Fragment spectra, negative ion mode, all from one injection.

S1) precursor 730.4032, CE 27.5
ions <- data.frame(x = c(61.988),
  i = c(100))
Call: Unassigned.

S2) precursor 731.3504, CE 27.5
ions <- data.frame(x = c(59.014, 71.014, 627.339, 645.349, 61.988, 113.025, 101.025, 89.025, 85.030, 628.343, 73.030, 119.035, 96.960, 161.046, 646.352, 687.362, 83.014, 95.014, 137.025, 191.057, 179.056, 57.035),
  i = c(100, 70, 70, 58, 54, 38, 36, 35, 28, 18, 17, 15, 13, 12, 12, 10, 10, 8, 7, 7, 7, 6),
  ion = c("C2H3O2-", "C3H3O2-", "C32H51O12-", "C32H53O13- (C3H2O3 lost)", NA, "C5H5O3-", "C4H5O3-", "C3H5O3-", "C4H5O2-", NA, "C3H5O2-", "C4H7O4-", NA, "C6H9O5-", NA, "C34H55O14- (CO2 lost)", "C4H3O2-", "C5H3O2-", NA, NA, "C6H11O6-", "C3H5O-"))
Call: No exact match. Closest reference: a known compound, C=C1C(OC2OC(CO)C(O)C(O)C2O)CC2C(C)(C)C(O)CCC2(C)C1CCC(C)=CCOC(=O)CC(=O)O ([M-H]- 569.2967), shifted by +162.0528 (+C6H10O5). Formula C35H56O16, [M-H]-. The scaffold is a hypothesis.

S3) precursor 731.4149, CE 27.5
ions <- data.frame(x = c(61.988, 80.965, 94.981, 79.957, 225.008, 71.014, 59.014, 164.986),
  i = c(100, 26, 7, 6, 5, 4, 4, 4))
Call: No confident match or formula.

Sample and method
Study organism: Phyllostachys edulis
Mass spectrometer: Q Exactive
Project: Reference metabolome of Phyllostachys edulis, several tissues, redundant spectra removed
